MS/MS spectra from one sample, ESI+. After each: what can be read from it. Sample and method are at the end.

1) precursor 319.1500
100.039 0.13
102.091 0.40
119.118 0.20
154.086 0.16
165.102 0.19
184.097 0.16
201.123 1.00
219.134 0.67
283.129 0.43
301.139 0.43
Ion C13H23N2O7+, likely [M+H]+ of C13H22N2O7; structure open. Observed at 101 s.
Peak assignments: 100.039 C4H6NO2+ | 102.091 C5H12NO+ | 119.118 C5H15N2O+ | 154.086 C8H12NO2+ | 165.102 C9H13N2O+ | 184.097 C9H14NO3+ | 201.123 C9H17N2O3+ | 219.134 C9H19N2O4+ | 283.129 C13H19N2O5+ loss of 2 H2O | 301.139 C13H21N2O6+ loss of H2O
Possible structures for C13H22N2O7 [M+H]+ (probability): O=C(O)CCC(=O)NCCCCCN(O)C(=O)CCC(=O)O (in silico): 0.16 | other: 0.84

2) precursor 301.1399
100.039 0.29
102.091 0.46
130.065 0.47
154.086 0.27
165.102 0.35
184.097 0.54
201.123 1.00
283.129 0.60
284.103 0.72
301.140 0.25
The ion is C13H21N2O6+. Observed at 101 s.
Peak assignments: 100.039 C4H6NO2+ | 102.091 C5H12NO+ | 130.065 C9H8N+ | 154.086 C8H12NO2+ | 165.102 C9H13N2O+ | 184.097 C9H14NO3+ | 201.123 C9H17N2O3+ | 283.129 C13H19N2O5+ loss of H2O | 301.140 precursor

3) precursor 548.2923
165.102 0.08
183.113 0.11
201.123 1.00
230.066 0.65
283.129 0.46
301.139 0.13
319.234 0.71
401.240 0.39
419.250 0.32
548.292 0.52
Ion C23H42N5O10+, likely [M+H]+ of C23H41N5O10; structure open. Likely class: Carboxylic acids and derivatives. Observed at 108 s.
Peak assignments: 165.102 C9H13N2O+ | 183.113 C9H15N2O2+ | 201.123 C9H17N2O3+ | 230.066 C9H12NO6+ | 283.129 C13H19N2O5+ | 301.139 C13H21N2O6+ | 319.234 C14H31N4O4+ | 419.250 C18H35N4O7+ | 548.292 precursor
Possible structures for C23H41N5O10 [M+H]+ (probability): NCCCCCN(O)C(=O)CCC(=O)NCCCCCN(O)C(=O)CCC(=O)NC(CCC(=O)O)C(=O)O (in silico): 0.10 | other: 0.90

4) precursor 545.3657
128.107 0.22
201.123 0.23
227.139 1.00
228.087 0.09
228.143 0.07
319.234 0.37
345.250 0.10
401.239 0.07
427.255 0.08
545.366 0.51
C25H49N6O7+ fits the precursor and fragments; [M+H]+ of C25H48N6O7. Structure not assigned. Observed at 113 s.
Peak assignments: 128.107 C7H14NO+ | 201.123 C9H17N2O3+ | 227.139 C11H19N2O3+ | 228.087 C10H14NO5+ | 319.234 C14H31N4O4+ | 345.250 C16H33N4O4+ | 401.239 C18H33N4O6+ | 427.255 C20H35N4O6+ | 545.366 precursor

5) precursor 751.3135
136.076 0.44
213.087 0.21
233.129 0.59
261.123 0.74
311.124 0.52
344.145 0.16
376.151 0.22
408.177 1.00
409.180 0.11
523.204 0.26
Ion C33H47N6O14+, likely [M+H]+ of C33H46N6O14; structure open. Likely class: Polypeptides. Observed at 116 s.
Peak assignments: 136.076 C8H10NO+ | 213.087 C9H13N2O4+ | 233.129 C13H17N2O2+ | 261.123 C14H17N2O3+ | 311.124 C14H19N2O6+ | 344.145 C14H22N3O7+ | 376.151 C18H22N3O6+ | 408.177 C19H26N3O7+

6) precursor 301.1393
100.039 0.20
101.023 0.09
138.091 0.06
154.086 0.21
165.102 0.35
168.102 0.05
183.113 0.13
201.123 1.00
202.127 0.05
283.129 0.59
The ion is C13H21N2O6+. Observed at 128 s.
Peak assignments: 100.039 C4H6NO2+ | 101.023 C4H5O3+ | 138.091 C8H12NO+ | 154.086 C8H12NO2+ | 165.102 C9H13N2O+ | 168.102 C9H14NO2+ | 183.113 C9H15N2O2+ | 201.123 C9H17N2O3+ | 283.129 C13H19N2O5+ loss of H2O

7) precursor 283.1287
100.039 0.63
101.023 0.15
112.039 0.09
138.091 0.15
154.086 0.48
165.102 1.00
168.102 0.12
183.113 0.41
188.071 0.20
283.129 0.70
The ion is C13H19N2O5+. Observed at 129 s.
Peak assignments: 100.039 C4H6NO2+ | 101.023 C4H5O3+ | 112.039 C5H6NO2+ | 138.091 C8H12NO+ | 154.086 C8H12NO2+ | 165.102 C9H13N2O+ | 168.102 C9H14NO2+ | 183.113 C9H15N2O2+ | 188.071 C11H10NO2+ loss of C2H9NO3 | 283.129 precursor

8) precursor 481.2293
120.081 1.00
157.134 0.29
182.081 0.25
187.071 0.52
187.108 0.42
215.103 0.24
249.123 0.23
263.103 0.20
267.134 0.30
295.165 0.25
Ion C22H33N4O8+, likely [M+H]+ of C22H32N4O8; structure open. Likely class: Polypeptides. Observed at 129 s.
Peak assignments: 120.081 C8H10N+ | 157.134 C8H17N2O+ | 182.081 C9H12NO3+ | 187.071 C7H11N2O4+ | 187.108 C8H15N2O3+ | 215.103 C9H15N2O4+ | 249.123 C13H17N2O3+ | 263.103 C13H15N2O4+ | 267.134 C13H19N2O4+ | 295.165 C15H23N2O4+

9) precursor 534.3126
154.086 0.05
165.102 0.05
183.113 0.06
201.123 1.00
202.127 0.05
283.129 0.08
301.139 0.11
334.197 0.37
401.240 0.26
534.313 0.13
Ion C23H44N5O9+, likely [M+H]+ of C23H43N5O9; structure open. Observed at 132 s.
Peak assignments: 154.086 C8H12NO2+ | 165.102 C9H13N2O+ | 183.113 C9H15N2O2+ | 201.123 C9H17N2O3+ | 283.129 C13H19N2O5+ | 301.139 C13H21N2O6+ | 334.197 C14H28N3O6+ | 401.240 C18H33N4O6+ | 534.313 precursor

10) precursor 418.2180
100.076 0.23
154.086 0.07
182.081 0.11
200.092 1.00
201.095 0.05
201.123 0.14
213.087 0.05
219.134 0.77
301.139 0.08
Ion C18H32N3O8+, likely [M+H]+ of C18H31N3O8; structure open. Observed at 135 s.
Peak assignments: 100.076 C5H10NO+ | 154.086 C8H12NO2+ | 182.081 C9H12NO3+ | 200.092 C9H14NO4+ | 201.123 C9H17N2O3+ | 213.087 C9H13N2O4+ | 219.134 C9H19N2O4+ | 301.139 C13H21N2O6+

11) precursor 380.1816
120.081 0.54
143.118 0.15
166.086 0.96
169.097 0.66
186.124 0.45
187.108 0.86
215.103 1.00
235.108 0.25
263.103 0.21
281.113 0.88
Ion C18H26N3O6+, likely [M+H]+ of C18H25N3O6; structure open. Observed at 138 s.
Peak assignments: 120.081 C8H10N+ | 143.118 C7H15N2O+ | 166.086 C9H12NO2+ | 169.097 C8H13N2O2+ | 186.124 C8H16N3O2+ | 187.108 C8H15N2O3+ | 215.103 C9H15N2O4+ | 235.108 C12H15N2O3+ | 263.103 C13H15N2O4+ | 281.113 C13H17N2O5+ loss of C5H9NO
Possible structures for C18H25N3O6 [M+H]+ (probability): Val-Asp-Phe, CC(C)C(N)C(=O)NC(CC(=O)O)C(=O)NC(Cc1ccccc1)C(=O)O: 0.43 | other: 0.57

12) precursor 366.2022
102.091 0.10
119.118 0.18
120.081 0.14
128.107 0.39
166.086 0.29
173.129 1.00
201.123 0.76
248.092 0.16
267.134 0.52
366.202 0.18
Ion C18H28N3O5+, likely [M+H]+ of C18H27N3O5; structure open. Likely class: Polypeptides. Observed at 142 s.
Peak assignments: 102.091 C5H12NO+ | 119.118 C5H15N2O+ | 120.081 C8H10N+ | 128.107 C7H14NO+ | 166.086 C9H12NO2+ | 173.129 C8H17N2O2+ | 201.123 C9H17N2O3+ | 248.092 C13H14NO4+ | 267.134 C13H19N2O4+ loss of C5H9NO | 366.202 precursor
Possible structures for C18H27N3O5 [M+H]+ (probability): Val-Thr-Phe, CC(C)C(N)C(=O)NC(C(=O)NC(Cc1ccccc1)C(=O)O)C(C)O: 0.44 | other: 0.56

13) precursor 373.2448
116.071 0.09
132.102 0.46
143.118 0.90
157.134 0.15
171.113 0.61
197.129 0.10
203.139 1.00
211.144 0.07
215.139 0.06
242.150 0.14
Ion C17H33N4O5+, likely [M+H]+ of C17H32N4O5; structure open. Observed at 143 s.
Peak assignments: 116.071 C5H10NO2+ | 132.102 C6H14NO2+ | 143.118 C7H15N2O+ | 157.134 C8H17N2O+ | 171.113 C8H15N2O2+ | 197.129 C10H17N2O2+ | 203.139 C9H19N2O3+ | 211.144 C11H19N2O2+ | 215.139 C10H19N2O3+ | 242.150 C11H20N3O3+

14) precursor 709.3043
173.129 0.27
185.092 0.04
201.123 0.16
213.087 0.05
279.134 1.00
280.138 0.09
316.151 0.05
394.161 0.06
No annotation. Observed at 145 s.

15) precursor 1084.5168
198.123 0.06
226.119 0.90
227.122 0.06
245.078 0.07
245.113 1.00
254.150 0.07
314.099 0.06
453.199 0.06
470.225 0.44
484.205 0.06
Not annotated. Observed at 146 s.

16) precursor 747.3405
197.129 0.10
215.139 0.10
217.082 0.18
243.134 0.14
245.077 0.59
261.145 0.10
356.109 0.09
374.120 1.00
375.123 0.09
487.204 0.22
Not annotated. Observed at 149 s.

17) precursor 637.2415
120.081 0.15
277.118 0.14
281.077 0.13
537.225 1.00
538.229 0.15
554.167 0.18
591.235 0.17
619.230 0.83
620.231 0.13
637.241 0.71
Formula only (level 4): ion C30H37F3N4O6P+; adduct uncertain. Observed at 149 s.
Peak assignments: 120.081 C8H10N+ | 554.167 C25H28F3N3O6P+ loss of C5H9N | 591.235 C29H35F3N4O4P+ loss of CH2O2 | 619.230 C30H35F3N4O5P+ loss of H2O | 637.241 precursor

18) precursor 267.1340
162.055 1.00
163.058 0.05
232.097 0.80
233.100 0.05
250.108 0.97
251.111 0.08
The ion is C13H19N2O4+. Possibly formed in the source. Observed at 151 s.
Peak assignments: 162.055 C9H8NO2+ | 232.097 C13H14NO3+ loss of H2O + NH3 | 250.108 C13H16NO4+ loss of NH3

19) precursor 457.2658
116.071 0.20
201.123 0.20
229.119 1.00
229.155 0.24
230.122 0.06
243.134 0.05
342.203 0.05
Ion C21H37N4O7+, likely [M+H]+ of C21H36N4O7; structure open. Observed at 153 s.
Peak assignments: 116.071 C5H10NO2+ | 201.123 C9H17N2O3+ | 229.119 C10H17N2O4+ | 229.155 C11H21N2O3+ | 243.134 C11H19N2O4+ | 342.203 C16H28N3O5+

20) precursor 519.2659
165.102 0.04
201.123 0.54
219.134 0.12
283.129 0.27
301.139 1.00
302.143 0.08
Ion C22H39N4O10+, likely [M+H]+ of C22H38N4O10; structure open. Likely class: Fatty Acyls. Observed at 153 s.
Peak assignments: 165.102 C9H13N2O+ | 201.123 C9H17N2O3+ | 219.134 C9H19N2O4+ | 283.129 C13H19N2O5+ | 301.139 C13H21N2O6+
Possible structures for C22H38N4O10 [M+H]+ (probability): O=C(O)CCC(=O)NCCCCCN(O)C(=O)CCC(=O)NCCCCCN(O)C(=O)CCC(=O)O (in silico): 0.22 | other: 0.78

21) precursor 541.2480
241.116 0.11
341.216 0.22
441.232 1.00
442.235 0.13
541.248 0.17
Ion C22H38N4NaO10+, likely [M+Na]+ of C22H38N4O10; structure open. Likely class: Fatty Acyls. Another ion of the same compound would help confirm this. Observed at 154 s.
Peak assignments: 241.116 C9H18N2NaO4+ | 441.232 C18H34N4NaO7+ | 541.248 precursor

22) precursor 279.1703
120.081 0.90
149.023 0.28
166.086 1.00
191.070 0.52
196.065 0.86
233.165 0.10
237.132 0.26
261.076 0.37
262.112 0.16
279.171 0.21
Ion C15H23N2O3+, likely [M+H]+ of C15H22N2O3; structure open. Likely class: Carboxylic acids and derivatives. Observed at 154 s.
Peak assignments: 120.081 C8H10N+ | 149.023 C8H5O3+ | 166.086 C9H12NO2+ | 191.070 C11H11O3+ loss of C4H12N2 | 233.165 C14H21N2O+ loss of CH2O2 | 279.171 precursor

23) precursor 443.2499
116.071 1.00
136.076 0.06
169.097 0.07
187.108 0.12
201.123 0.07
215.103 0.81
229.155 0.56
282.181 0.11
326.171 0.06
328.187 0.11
Ion C20H35N4O7+, likely [M+H]+ of C20H34N4O7; structure open. Observed at 154 s.
Peak assignments: 116.071 C5H10NO2+ | 136.076 C8H10NO+ | 169.097 C8H13N2O2+ | 187.108 C8H15N2O3+ | 201.123 C9H17N2O3+ | 215.103 C9H15N2O4+ | 229.155 C11H21N2O3+ | 282.181 C14H24N3O3+ | 326.171 C15H24N3O5+ | 328.187 C15H26N3O5+
Possible structures for C20H34N4O7 [M+H]+ (probability): CCC(C)C(NC(=O)C(CC(=O)O)NC(=O)C(N)C(C)C)C(=O)N1CCCC1C(=O)O (in silico): 0.07 | CC(C)CC(NC(=O)C(CC(=O)O)NC(=O)C(N)C(C)C)C(=O)N1CCCC1C(=O)O (in silico): 0.06 | other: 0.87

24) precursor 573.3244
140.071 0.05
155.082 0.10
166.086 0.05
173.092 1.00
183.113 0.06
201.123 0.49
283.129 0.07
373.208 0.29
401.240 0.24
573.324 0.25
Ion C25H45N6O9+, likely [M+H]+ of C25H44N6O9; structure open. Likely class: Macrolactams. Observed at 157 s.
Peak assignments: 140.071 C7H10NO2+ | 155.082 C7H11N2O2+ | 166.086 C9H12NO2+ | 173.092 C7H13N2O3+ | 183.113 C9H15N2O2+ | 201.123 C9H17N2O3+ | 283.129 C13H19N2O5+ | 373.208 C16H29N4O6+ | 401.240 C18H33N4O6+ | 573.324 precursor
Possible structures for C25H44N6O9 [M+H]+ (probability): O=C1CCC(=O)N(O)CCCCCNC(=O)CCC(=O)N(O)CCCCNC(=O)CCC(=O)N(O)CCCCN1: 0.18 | O=C1CCC(=O)N(O)CCCCCNC(=O)CCC(=O)N(O)CCCNC(=O)CCC(=O)N(O)CCCCCN1 (in silico): 0.07 | other: 0.75

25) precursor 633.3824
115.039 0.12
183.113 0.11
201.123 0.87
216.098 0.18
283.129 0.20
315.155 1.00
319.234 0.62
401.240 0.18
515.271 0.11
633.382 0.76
Ion C28H53N6O10+, likely [M+H]+ of C28H52N6O10; structure open. Likely class: Fatty Acyls. Observed at 157 s.
Peak assignments: 115.039 C5H7O3+ | 183.113 C9H15N2O2+ | 201.123 C9H17N2O3+ | 216.098 C8H14N3O4+ | 283.129 C13H19N2O5+ | 315.155 C14H23N2O6+ | 319.234 C14H31N4O4+ | 401.240 C18H33N4O6+ | 515.271 C23H39N4O9+ | 633.382 precursor

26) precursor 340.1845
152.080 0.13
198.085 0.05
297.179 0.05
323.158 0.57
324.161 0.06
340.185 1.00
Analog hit: 3-hydroxylauroyl citrulline | CCCCCCCCCC(O)CC(=O)NC(CCCNC(N)=O)C(=O)O | [M+Na]+ | delta -56.0626 | -C4H8. Formula C14H27N3O5, [M+Na]+. Reads as C4H8 fewer (shorter chain). Observed at 159 s.
Peak assignments: 152.080 C5H11N3NaO+ | 198.085 C6H13N3NaO3+ | 297.179 C13H26N2NaO4+ loss of HNCO | 323.158 C14H24N2NaO5+ loss of NH3 | 340.185 precursor

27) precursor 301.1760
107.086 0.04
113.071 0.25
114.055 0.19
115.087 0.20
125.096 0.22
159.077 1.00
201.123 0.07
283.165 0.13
The ion is C14H25N2O5+. Likely class: Carboxylic acids and derivatives. Observed at 159 s.
Peak assignments: 107.086 C8H11+ | 113.071 C5H9N2O+ | 114.055 C5H8NO2+ | 115.087 C5H11N2O+ | 125.096 C8H13O+ | 159.077 C6H11N2O3+ | 201.123 C9H17N2O3+ | 283.165 C14H23N2O4+ loss of H2O

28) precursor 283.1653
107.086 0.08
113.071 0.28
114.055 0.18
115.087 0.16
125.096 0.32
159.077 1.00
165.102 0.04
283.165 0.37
The ion is C14H23N2O4+. Likely class: Carboxylic acids and derivatives. Observed at 160 s.
Peak assignments: 107.086 C8H11+ | 113.071 C5H9N2O+ | 114.055 C5H8NO2+ | 115.087 C5H11N2O+ | 125.096 C8H13O+ | 159.077 C6H11N2O3+ | 165.102 C9H13N2O+ | 283.165 precursor

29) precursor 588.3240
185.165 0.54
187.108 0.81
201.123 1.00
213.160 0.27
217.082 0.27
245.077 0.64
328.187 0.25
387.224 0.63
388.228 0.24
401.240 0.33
Ion C26H46N5O10+, likely [M+H]+ of C26H45N5O10; structure open. Observed at 161 s.
Peak assignments: 185.165 C10H21N2O+ | 187.108 C8H15N2O3+ | 201.123 C9H17N2O3+ | 213.160 C11H21N2O2+ | 217.082 C8H13N2O5+ | 245.077 C9H13N2O6+ | 328.187 C15H26N3O5+ | 387.224 C17H31N4O6+ | 401.240 C18H33N4O6+

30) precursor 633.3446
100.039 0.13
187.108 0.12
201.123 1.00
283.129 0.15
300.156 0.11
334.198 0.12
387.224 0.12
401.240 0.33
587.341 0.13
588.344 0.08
Ion C27H49N6O11+, likely [M+H]+ of C27H48N6O11; structure open. Observed at 164 s.
Peak assignments: 100.039 C4H6NO2+ | 187.108 C8H15N2O3+ | 201.123 C9H17N2O3+ | 283.129 C13H19N2O5+ | 300.156 C13H22N3O5+ | 334.198 C14H28N3O6+ | 387.224 C17H31N4O6+ | 401.240 C18H33N4O6+ | 587.341 C26H47N6O9+ loss of CH2O2

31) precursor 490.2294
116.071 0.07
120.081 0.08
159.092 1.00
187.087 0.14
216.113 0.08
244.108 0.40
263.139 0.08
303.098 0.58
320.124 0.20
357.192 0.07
Ion C23H32N5O7+, likely [M+H]+ of C23H31N5O7; structure open. Likely class: Polypeptides. Observed at 164 s.
Peak assignments: 116.071 C5H10NO2+ | 120.081 C8H10N+ | 159.092 C10H11N2+ | 187.087 C11H11N2O+ | 216.113 C12H14N3O+ | 244.108 C13H14N3O2+ | 263.139 C14H19N2O3+ | 303.098 C15H15N2O5+ | 320.124 C15H18N3O5+ | 357.192 C19H25N4O3+

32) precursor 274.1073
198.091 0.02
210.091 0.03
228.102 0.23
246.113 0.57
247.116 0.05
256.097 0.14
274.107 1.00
The ion is C15H16NO4+. Observed at 166 s.
Peak assignments: 198.091 C13H12NO+ loss of C2H4O3 | 210.091 C14H12NO+ loss of CH2O2 + H2O | 228.102 C14H14NO2+ loss of CH2O2 | 246.113 C14H16NO3+ loss of CO | 256.097 C15H14NO3+ loss of H2O | 274.107 precursor

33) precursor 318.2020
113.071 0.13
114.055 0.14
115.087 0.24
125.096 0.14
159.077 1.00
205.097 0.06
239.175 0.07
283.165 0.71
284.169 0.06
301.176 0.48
Level 3: related to the [M+H]+ ion of 3-hydroxybutyroyl citrulline, CC(O)CC(=O)NC(CCCNC(N)=O)C(=O)O, with +C4H8 (+56.0626 Da). Formula C14H27N3O5, [M+H]+. The formula is firmer than the structure. Observed at 167 s.
Peak assignments: 113.071 C5H9N2O+ | 114.055 C5H8NO2+ | 115.087 C5H11N2O+ | 125.096 C8H13O+ | 159.077 C6H11N2O3+ | 239.175 C13H23N2O2+ loss of CH5NO3 | 283.165 C14H23N2O4+ loss of H2O + NH3 | 301.176 C14H25N2O5+ loss of NH3

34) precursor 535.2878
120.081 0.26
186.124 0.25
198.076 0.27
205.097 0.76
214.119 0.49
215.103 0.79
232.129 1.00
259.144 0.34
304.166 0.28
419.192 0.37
Ion C25H39N6O7+, likely [M+H]+ of C25H38N6O7; structure open. Likely class: Polypeptides. Observed at 172 s.
Peak assignments: 120.081 C8H10N+ | 186.124 C8H16N3O2+ | 198.076 C9H12NO4+ | 205.097 C11H13N2O2+ | 214.119 C9H16N3O3+ | 215.103 C9H15N2O4+ | 232.129 C9H18N3O4+ | 259.144 C15H19N2O2+ | 304.166 C16H22N3O3+ | 419.192 C20H27N4O6+

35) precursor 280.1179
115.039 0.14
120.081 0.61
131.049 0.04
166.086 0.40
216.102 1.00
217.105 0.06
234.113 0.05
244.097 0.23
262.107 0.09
Ion C14H18NO5+, likely [M+H]+ of C14H17NO5; structure open. Likely class: Carboxylic acids and derivatives. Observed at 173 s.
Peak assignments: 115.039 C5H7O3+ | 120.081 C8H10N+ | 131.049 C9H7O+ | 166.086 C9H12NO2+ | 216.102 C13H14NO2+ loss of CH2O2 + H2O | 234.113 C13H16NO3+ loss of CH2O2 | 244.097 C14H14NO3+ loss of 2 H2O | 262.107 C14H16NO4+ loss of H2O
Possible structures for C14H17NO5 [M+H]+ (probability): 5-[[(1S)-1-carboxy-2-phenylethyl]amino]-5-oxopentanoic acid, O=C(O)CCCC(=O)NC(Cc1ccccc1)C(=O)O: 0.14 | CC(CC(=O)NC(Cc1ccccc1)C(=O)O)C(=O)O (in silico): 0.04 | CC(CC(=O)O)C(=O)NC(Cc1ccccc1)C(=O)O (in silico): 0.04 | other: 0.78

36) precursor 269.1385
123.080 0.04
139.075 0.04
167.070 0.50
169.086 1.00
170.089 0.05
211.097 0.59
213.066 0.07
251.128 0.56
The ion is C14H21O5+. Observed at 183 s.
Peak assignments: 123.080 C8H11O+ | 139.075 C8H11O2+ | 167.070 C9H11O3+ | 169.086 C9H13O3+ | 211.097 C11H15O4+ loss of C3H6O | 251.128 C14H19O4+ loss of H2O

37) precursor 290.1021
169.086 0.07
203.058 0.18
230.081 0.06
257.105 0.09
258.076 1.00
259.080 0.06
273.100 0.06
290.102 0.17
Ion C15H16NO5+, likely [M+H]+ of C15H15NO5; structure open. Observed at 183 s.
Peak assignments: 169.086 C9H13O3+ | 203.058 C11H9NO3+• | 230.081 C13H12NO3+ loss of C2H4O2 | 258.076 C14H12NO4+ loss of CH4O | 290.102 precursor
Possible structures for C15H15NO5 [M+H]+ (probability): COC(=O)C1=C(O)C(=Cc2cccc(OC)c2O)N=C1C: 0.04 | COC(=O)C1=C(C)NC(=Cc2ccc(O)c(OC)c2)C1=O: 0.03 | COC(=O)C1=C(O)C(=Cc2ccc(O)c(OC)c2)N=C1C: 0.03 | other: 0.90

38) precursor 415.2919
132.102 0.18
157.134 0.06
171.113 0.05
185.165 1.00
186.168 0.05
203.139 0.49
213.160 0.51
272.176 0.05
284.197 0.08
Ion C20H39N4O5+, likely [M+H]+ of C20H38N4O5; structure open. Likely class: Polypeptides. Observed at 188 s.
Peak assignments: 132.102 C6H14NO2+ | 157.134 C8H17N2O+ | 171.113 C8H15N2O2+ | 185.165 C10H21N2O+ | 203.139 C9H19N2O3+ | 213.160 C11H21N2O2+ | 284.197 C14H26N3O3+
Possible structures for C20H38N4O5 [M+H]+ (probability): CC(C)CC(NC(=O)C(C)NC(=O)C(CC(C)C)NC(=O)C(N)C(C)C)C(=O)O: 0.04 | CCC(C)C(N)C(=O)NC(C(=O)NC(C)C(=O)NC(CC(C)C)C(=O)O)C(C)C (in silico): 0.03 | CC(C)CC(N)C(=O)NC(C(=O)NC(C)C(=O)NC(CC(C)C)C(=O)O)C(C)C (in silico): 0.03 | CCC(C)C(N)C(=O)NC(C(=O)NC(C)C(=O)NC(C(=O)O)C(C)CC)C(C)C (in silico): 0.03 | other: 0.87

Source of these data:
Sample origin: Streptomyces sp.
Instrument: Q Exactive
Study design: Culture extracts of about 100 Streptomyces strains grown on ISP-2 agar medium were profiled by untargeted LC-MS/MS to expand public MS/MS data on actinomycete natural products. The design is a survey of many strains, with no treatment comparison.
This injection: method: C18 reversed phase, positive mode DDA, Q Exactive; material: culture extract; extract: methanol; time: 14 days; medium: ISP-2 agar
Study: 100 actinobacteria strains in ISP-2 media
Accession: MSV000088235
